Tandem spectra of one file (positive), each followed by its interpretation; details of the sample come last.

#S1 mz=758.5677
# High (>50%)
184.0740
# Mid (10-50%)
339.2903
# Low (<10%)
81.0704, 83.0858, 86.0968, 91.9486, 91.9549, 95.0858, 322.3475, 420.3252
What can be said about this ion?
Lipid: PC 34:2 (C42H80NO8P, [M+H]+). It comes off at 16.4 min. Energy setting: 27.5.
Peak formulas, by exact mass: 86.0968 C5H12N+; 184.0740 C5H15NO4P+; 339.2903 C21H39O3+; 420.3252 C22H47NO4P+

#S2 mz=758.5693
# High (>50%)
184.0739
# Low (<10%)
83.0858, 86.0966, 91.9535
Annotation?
Lipid: PC 34:2 (C42H80NO8P, [M+H]+). It comes off at 14.8 min. Energy setting: 27.5.
Peak formulas, by exact mass: 184.0739 C5H15NO4P+

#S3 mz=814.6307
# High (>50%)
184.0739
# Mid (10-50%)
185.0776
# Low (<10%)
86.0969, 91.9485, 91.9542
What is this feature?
[M+H]+ of PC 38:2, C46H88NO8P. It comes off at 16.5 min. Energy setting: 27.5.
Peak formulas, by exact mass: 184.0739 C5H15NO4P+

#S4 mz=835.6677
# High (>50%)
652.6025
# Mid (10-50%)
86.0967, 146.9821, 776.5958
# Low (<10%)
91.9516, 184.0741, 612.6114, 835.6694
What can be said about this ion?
[M+Na]+ of SM 42:2;O2, C47H93N2O6P. It comes off at 15.6 min. Energy setting: 27.5.
Peak formulas, by exact mass: 86.0967 C5H12N+; 146.9821 C2H5NaO4P+; 776.5958 C44H84NNaO6P+ (C3H9N lost); 835.6694 C47H93N2NaO6P+ (precursor)

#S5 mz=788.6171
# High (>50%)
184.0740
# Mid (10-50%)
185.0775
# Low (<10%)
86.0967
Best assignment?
Ion C44H87NO8P+, likely [M+H]+ of C44H86NO8P; structure open. Class: Glycerophospholipids. It comes off at 15.2 min. Energy setting: 27.5.
Peak formulas, by exact mass: 184.0740 C5H15NO4P+

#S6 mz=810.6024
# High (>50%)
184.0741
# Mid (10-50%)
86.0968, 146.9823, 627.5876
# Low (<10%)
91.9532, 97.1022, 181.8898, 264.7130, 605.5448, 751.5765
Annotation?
The ion is C44H86NNaO8P+. It comes off at 15.6 min. Energy setting: 27.5.
Peak formulas, by exact mass: 86.0968 C5H12N+; 146.9823 C2H5NaO4P+; 627.5876 C39H80O3P+

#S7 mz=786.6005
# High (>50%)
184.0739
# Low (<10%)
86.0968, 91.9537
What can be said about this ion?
Level 3: PC 36:2 | C44H84NO8P | [M+H]+. It comes off at 16.7 min. Energy setting: 27.5.
Peak formulas, by exact mass: 86.0968 C5H12N+; 184.0739 C5H15NO4P+

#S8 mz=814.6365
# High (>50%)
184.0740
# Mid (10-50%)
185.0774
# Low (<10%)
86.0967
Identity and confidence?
Ion C46H89NO8P+, likely [M+H]+ of C46H88NO8P; structure open. Class: Glycerophospholipids. It comes off at 15.6 min. Energy setting: 27.5.
Peak formulas, by exact mass: 184.0740 C5H15NO4P+

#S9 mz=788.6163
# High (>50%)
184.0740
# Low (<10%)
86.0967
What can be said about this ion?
Ion C44H87NO8P+, likely [M+H]+ of C44H86NO8P; structure open. Class: Glycerophospholipids. It comes off at 14.5 min. Energy setting: 27.5.
Peak formulas, by exact mass: 184.0740 C5H15NO4P+

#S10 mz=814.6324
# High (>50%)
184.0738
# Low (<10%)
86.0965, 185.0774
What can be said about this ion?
Ion C46H89NO8P+, likely [M+H]+ of C46H88NO8P; structure open. Class: Glycerophospholipids. It comes off at 16.0 min. Energy setting: 27.5.
Peak formulas, by exact mass: 86.0965 C5H12N+; 184.0738 C5H15NO4P+

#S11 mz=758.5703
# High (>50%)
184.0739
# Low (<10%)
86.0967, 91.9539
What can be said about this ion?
Lipid: PC 34:2 (C42H80NO8P, [M+H]+). Sum composition; the individual chains are not resolved. It comes off at 15.2 min. Energy setting: 27.5.
Peak formulas, by exact mass: 184.0739 C5H15NO4P+

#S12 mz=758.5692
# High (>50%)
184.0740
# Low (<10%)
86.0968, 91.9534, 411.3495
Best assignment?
PC 34:2, C42H80NO8P, [M+H]+; phosphatidylcholine by its class-specific fragments. Only the total of carbons and double bonds is known. It comes off at 16.8 min. Energy setting: 27.5.
Peak formulas, by exact mass: 184.0740 C5H15NO4P+

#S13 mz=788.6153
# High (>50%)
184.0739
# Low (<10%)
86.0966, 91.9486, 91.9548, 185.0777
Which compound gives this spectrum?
[M+H]+ of PC 36:1, C44H86NO8P (rule-based lipid annotation). It comes off at 16.7 min. Energy setting: 27.5.
Peak formulas, by exact mass: 184.0739 C5H15NO4P+

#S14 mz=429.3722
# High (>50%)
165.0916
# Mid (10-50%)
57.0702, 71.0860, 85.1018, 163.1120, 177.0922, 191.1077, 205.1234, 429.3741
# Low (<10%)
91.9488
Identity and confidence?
The ion is C29H49O2+. Class: Prenol lipids. It comes off at 15.0 min. Energy setting: 27.5.
Structure candidates, most likely first: Cc1c(C)c2c(c(C)c1O)C=CC(C)(CCCC(C)CCCC(C)CCCC(C)C)O2 as [M+H]+ (0.12); Tocopherylquinone, CC1=C(C)C(=O)C(CCC(C)(O)CCCC(C)CCCC(C)CCCC(C)C)=C(C)C1=O as [M+H-H2O]+ (0.09); Cc1c(C)c2c(c(C)c1O)CCC(C)(CCCC(C)CCCC(C)CCCC(C)(C)O)O2 as [M+H-H2O]+ (0.04); 13-hydroxy-alpha-tocopherol, Cc1c(C)c2c(c(C)c1O)CCC(C)(CCCC(C)CCCC(C)CCCC(C)CO)O2 as [M+H-H2O]+ (0.03); something else (0.72)
Peak formulas, by exact mass: 57.0702 C4H9+; 71.0860 C5H11+; 85.1018 C6H13+; 163.1120 C11H15O+; 165.0916 C10H13O2+; 177.0922 C11H13O2+; 191.1077 C12H15O2+; 205.1234 C13H17O2+; 429.3741 C29H49O2+ (precursor)

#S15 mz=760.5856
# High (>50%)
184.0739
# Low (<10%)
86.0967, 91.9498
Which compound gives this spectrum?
Fragments are those of a phosphatidylcholine. Mass fits PC 34:1, C42H82NO8P, as [M+H]+. It comes off at 16.2 min. Energy setting: 27.5.
Peak formulas, by exact mass: 184.0739 C5H15NO4P+

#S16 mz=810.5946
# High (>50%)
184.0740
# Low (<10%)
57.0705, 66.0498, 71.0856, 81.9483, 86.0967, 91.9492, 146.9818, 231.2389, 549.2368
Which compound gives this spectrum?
Ion C46H85NO8P+, likely [M+H]+ of C46H84NO8P; structure open. Class: Glycerophospholipids. It comes off at 16.4 min. Energy setting: 27.5.
Peak formulas, by exact mass: 86.0967 C5H12N+; 184.0740 C5H15NO4P+

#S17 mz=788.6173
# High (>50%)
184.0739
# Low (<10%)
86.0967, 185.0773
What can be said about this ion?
Level 3: PC 36:1 | C44H86NO8P | [M+H]+. Sum composition; the individual chains are not resolved. It comes off at 16.0 min. Energy setting: 27.5.
Peak formulas, by exact mass: 184.0739 C5H15NO4P+

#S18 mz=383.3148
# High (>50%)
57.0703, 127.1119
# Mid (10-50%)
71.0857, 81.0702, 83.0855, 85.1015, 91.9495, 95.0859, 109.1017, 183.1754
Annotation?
Tentative composition C23H43O4+. It comes off at 16.7 min. Energy setting: 27.5.
Peak formulas, by exact mass: 57.0703 C4H9+; 71.0857 C5H11+; 81.0702 C6H9+; 83.0855 C6H11+; 85.1015 C6H13+; 95.0859 C7H11+; 109.1017 C8H13+; 127.1119 C8H15O+; 183.1754 C12H23O+

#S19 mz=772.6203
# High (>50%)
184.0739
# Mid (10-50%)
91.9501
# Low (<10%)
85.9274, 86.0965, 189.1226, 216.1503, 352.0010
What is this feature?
[M+H]+ of PC O-36:2, C44H86NO7P (rule-based lipid annotation). Only the total of carbons and double bonds is known. It comes off at 14.7 min. Energy setting: 27.5.
Peak formulas, by exact mass: 184.0739 C5H15NO4P+

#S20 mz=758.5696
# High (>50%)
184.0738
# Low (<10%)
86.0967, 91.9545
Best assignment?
phosphatidylcholine; PC 34:2; C42H80NO8P; [M+H]+. It comes off at 16.0 min. Energy setting: 27.5.
Peak formulas, by exact mass: 184.0738 C5H15NO4P+

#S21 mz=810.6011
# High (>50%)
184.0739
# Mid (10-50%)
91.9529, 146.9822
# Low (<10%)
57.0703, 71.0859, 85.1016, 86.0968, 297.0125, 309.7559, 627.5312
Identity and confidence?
Ion C46H85NO8P+, likely [M+H]+ of C46H84NO8P; structure open. Class: Glycerophospholipids. It comes off at 16.8 min. Energy setting: 27.5.
Peak formulas, by exact mass: 57.0703 C4H9+; 71.0859 C5H11+; 85.1016 C6H13+; 86.0968 C5H12N+; 184.0739 C5H15NO4P+

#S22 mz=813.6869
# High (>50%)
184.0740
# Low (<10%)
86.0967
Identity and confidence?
Ion C47H94N2O6P+, likely [M+H]+ of C47H93N2O6P; structure open. Class: Sphingolipids. It comes off at 15.7 min. Energy setting: 27.5.
Peak formulas, by exact mass: 86.0967 C5H12N+; 184.0740 C5H15NO4P+

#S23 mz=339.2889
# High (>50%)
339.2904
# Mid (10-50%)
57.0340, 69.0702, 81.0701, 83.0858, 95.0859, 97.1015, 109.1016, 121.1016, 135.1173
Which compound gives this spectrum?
The ion is C21H39O3+. It comes off at 14.5 min. Energy setting: 27.5.
Peak formulas, by exact mass: 57.0340 C3H5O+; 69.0702 C5H9+; 81.0701 C6H9+; 83.0858 C6H11+; 95.0859 C7H11+; 97.1015 C7H13+; 109.1016 C8H13+; 121.1016 C9H13+; 135.1173 C10H15+; 339.2904 C21H39O3+ (precursor)

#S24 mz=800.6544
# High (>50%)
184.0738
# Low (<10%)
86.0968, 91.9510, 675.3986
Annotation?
Level 3: PC O-38:2 | C46H90NO7P | [M+H]+. It comes off at 16.1 min. Energy setting: 27.5.
Peak formulas, by exact mass: 184.0738 C5H15NO4P+

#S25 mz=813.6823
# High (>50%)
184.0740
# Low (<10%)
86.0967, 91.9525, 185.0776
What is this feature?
Lipid: SM 42:2;O2 (C47H93N2O6P, [M+H]+). It comes off at 16.5 min. Energy setting: 27.5.
Peak formulas, by exact mass: 86.0967 C5H12N+; 184.0740 C5H15NO4P+

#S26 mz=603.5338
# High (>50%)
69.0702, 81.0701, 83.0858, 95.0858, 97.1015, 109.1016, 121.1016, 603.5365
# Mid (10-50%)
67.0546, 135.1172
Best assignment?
Ion C39H71O4+, likely [M+H-H2O]+ of C39H72O5; structure open. Class: Glycerolipids. It comes off at 14.6 min. Energy setting: 27.5.
Peak formulas, by exact mass: 67.0546 C5H7+; 69.0702 C5H9+; 81.0701 C6H9+; 83.0858 C6H11+; 95.0858 C7H11+; 97.1015 C7H13+; 109.1016 C8H13+; 121.1016 C9H13+; 135.1172 C10H15+; 603.5365 C39H71O4+ (precursor)

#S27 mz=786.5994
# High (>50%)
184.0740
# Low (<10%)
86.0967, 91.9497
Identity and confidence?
The ion is C44H85NO8P+. Class: Glycerophospholipids. It comes off at 14.8 min. Energy setting: 27.5.
Peak formulas, by exact mass: 184.0740 C5H15NO4P+

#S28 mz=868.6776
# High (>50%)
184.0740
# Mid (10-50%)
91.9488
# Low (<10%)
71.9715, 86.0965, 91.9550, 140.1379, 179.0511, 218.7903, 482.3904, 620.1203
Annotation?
Lipid: PC 42:3 (C50H94NO8P, [M+H]+). It comes off at 16.5 min. Energy setting: 27.5.
Peak formulas, by exact mass: 86.0965 C5H12N+; 184.0740 C5H15NO4P+

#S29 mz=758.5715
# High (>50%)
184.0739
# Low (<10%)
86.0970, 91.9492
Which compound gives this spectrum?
phosphatidylcholine; PC 34:2; C42H80NO8P; [M+H]+. It comes off at 15.6 min. Energy setting: 27.5.
Peak formulas, by exact mass: 184.0739 C5H15NO4P+

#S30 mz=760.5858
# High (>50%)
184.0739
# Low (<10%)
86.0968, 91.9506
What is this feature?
phosphatidylcholine; PC 34:1; C42H82NO8P; [M+H]+. Sum composition; the individual chains are not resolved. It comes off at 17.0 min. Energy setting: 27.5.
Peak formulas, by exact mass: 184.0739 C5H15NO4P+

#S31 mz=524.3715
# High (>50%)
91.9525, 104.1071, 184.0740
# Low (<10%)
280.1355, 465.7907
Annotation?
Lipid: LPC 18:0 (C26H54NO7P, [M+H]+). Branching and the place of the chain on the backbone are not determined. It comes off at 15.1 min. Energy setting: 27.5.
Peak formulas, by exact mass: 104.1071 C5H14NO+; 184.0740 C5H15NO4P+

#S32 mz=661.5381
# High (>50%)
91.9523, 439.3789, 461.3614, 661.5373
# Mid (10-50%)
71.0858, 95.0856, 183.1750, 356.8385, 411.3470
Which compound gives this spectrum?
Tentative composition C39H74NaO6+. It comes off at 17.0 min. Energy setting: 27.5.
Peak formulas, by exact mass: 71.0858 C5H11+; 95.0856 C7H11+; 183.1750 C12H23O+; 461.3614 C27H50NaO4+; 661.5373 C39H74NaO6+ (precursor)

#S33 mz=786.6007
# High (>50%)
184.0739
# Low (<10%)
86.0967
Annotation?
Lipid: PC 36:2 (C44H84NO8P, [M+H]+). It comes off at 14.5 min. Energy setting: 27.5.
Peak formulas, by exact mass: 184.0739 C5H15NO4P+

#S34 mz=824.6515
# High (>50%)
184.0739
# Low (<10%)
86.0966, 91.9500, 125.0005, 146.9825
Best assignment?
[M+H]+ of PC O-40:4, C48H90NO7P. It comes off at 15.2 min. Energy setting: 27.5.
Peak formulas, by exact mass: 86.0966 C5H12N+; 184.0739 C5H15NO4P+

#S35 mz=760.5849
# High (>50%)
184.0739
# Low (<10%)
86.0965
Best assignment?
PC 34:1, C42H82NO8P, [M+H]+; phosphatidylcholine by its class-specific fragments. It comes off at 15.2 min. Energy setting: 27.5.
Peak formulas, by exact mass: 184.0739 C5H15NO4P+

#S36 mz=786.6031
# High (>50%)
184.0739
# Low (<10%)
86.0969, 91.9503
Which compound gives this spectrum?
Level 3: PC 36:2 | C44H84NO8P | [M+H]+. It comes off at 15.6 min. Energy setting: 27.5.
Peak formulas, by exact mass: 184.0739 C5H15NO4P+

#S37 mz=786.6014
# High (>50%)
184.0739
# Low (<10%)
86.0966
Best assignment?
Level 3: PC 36:2 | C44H84NO8P | [M+H]+. It comes off at 15.2 min. Energy setting: 27.5.
Peak formulas, by exact mass: 184.0739 C5H15NO4P+

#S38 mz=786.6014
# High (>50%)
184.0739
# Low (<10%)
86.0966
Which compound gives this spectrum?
[M+H]+ of PC 36:2, C44H84NO8P (rule-based lipid annotation). It comes off at 16.0 min. Energy setting: 27.5.
Peak formulas, by exact mass: 184.0739 C5H15NO4P+

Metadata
Organism: Mus musculus
Instrument: Thermo Q Exactive Orbitrap
Study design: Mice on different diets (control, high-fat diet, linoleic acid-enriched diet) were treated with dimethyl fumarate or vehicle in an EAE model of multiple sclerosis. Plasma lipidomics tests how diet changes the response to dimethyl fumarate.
Medium: linoleic acid-enriched diet
Treatment: vehicle
Material: blood plasma
Sample metadata: diet: LA; sample source: Plasma
Study: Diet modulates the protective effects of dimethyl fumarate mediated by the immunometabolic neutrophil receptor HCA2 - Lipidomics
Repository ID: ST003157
